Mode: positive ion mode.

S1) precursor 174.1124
(70.0654, 39) [C4H8N+ loss of C4H8O3]
(86.0601, 30) [C4H8NO+ loss of C4H8O2]
(86.0965, 26)
(87.0441, 100) [C4H7O2+ loss of C4H9NO]
(88.0757, 57) [C4H10NO+ loss of C4H6O2]
(110.0964, 30) [C7H12N+ loss of CH2O2 + H2O]
(116.0706, 20) [C5H10NO2+ loss of C3H6O]
(138.0914, 61) [C8H12NO+ loss of 2 H2O]
(156.1021, 95) [C8H14NO2+ loss of H2O]
(174.1125, 78) [C8H16NO3+ (precursor)]
-> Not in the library, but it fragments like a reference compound (CC(CO)NCCCC(=O)O) offset by +12.0000 = +C. Formula C8H15NO3, [M+H]+. The scaffold is a hypothesis. tR 0.3 min.

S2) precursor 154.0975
(95.0604, 100) [C5H7N2+ loss of C2H5NO]
(96.0636, 3)
(112.0869, 30) [C5H10N3+ loss of C2H2O]
(136.0481, 10)
(136.0869, 22) [C7H10N3+ loss of H2O]
(154.0975, 35) [C7H12N3O+ (precursor)]
-> Ion formula C7H12N3O+; adduct and structure open. tR 0.3 min.

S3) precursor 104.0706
(58.0656, 3)
(60.0812, 17) [C3H10N+ loss of CO2]
(69.0338, 24) [C4H5O+ loss of H2O + NH3]
(86.0601, 23) [C4H8NO+ loss of H2O]
(86.0965, 15)
(87.0441, 100) [C4H7O2+ loss of NH3]
(104.0707, 5) [C4H10NO2+ (precursor)]
-> Putatively gamma-Aminobutyric acid (C4H9NO2, [M+H]+): NCCCC(=O)O The isomer 3-aminoisobutanoic acid (CC(CN)C(=O)O) fits about as well. Class: Organic acids and derivatives / Carboxylic acids and derivatives. tR 0.3 min.

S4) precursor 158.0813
(81.0575, 5)
(84.0809, 8) [C5H10N+ loss of C2H2O3]
(94.0652, 5) [C6H8N+ loss of CH2O2 + H2O]
(96.0808, 100) [C6H10N+ loss of CH2O3]
(112.0757, 35) [C6H10NO+ loss of CH2O2]
(122.0600, 7) [C7H8NO+ loss of 2 H2O]
(130.0350, 5)
(131.0190, 7)
(140.0706, 11) [C7H10NO2+ loss of H2O]
(158.0813, 25) [C7H12NO3+ (precursor)]
-> C7H12NO3+; most likely C7H11NO3 as [M+H]+. No structure assigned. tR 0.3 min.

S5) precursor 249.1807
(84.0809, 100) [C5H10N+ loss of C6H15NO4]
(86.0965, 56) [C5H12N+ loss of C6H13NO4]
(95.0491, 30) [C6H7O+ loss of C5H18N2O3]
(178.1227, 23) [C11H16NO+ loss of H9NO3]
(195.1492, 16) [C11H19N2O+ loss of 3 H2O]
(196.1333, 16) [C11H18NO2+ loss of 2 H2O + NH3]
(213.1598, 18) [C11H21N2O2+ loss of 2 H2O]
(214.1076, 21)
(232.1180, 78)
(249.1808, 21) [C11H25N2O4+ (precursor)]
-> C11H25N2O4+; most likely C11H24N2O4 as [M+H]+. No structure assigned. tR 0.3 min.

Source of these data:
Source: Homo sapiens
Mass spectrometer: Q Exactive
Study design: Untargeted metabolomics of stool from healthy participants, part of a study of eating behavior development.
This injection: clinical group: healthy; extract: ethanol-water (9:1); method: C18 RP-UHPLC, Q Exactive, positive mode; material: stool
Data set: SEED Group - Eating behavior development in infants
Tags: Metabolomics
Accession: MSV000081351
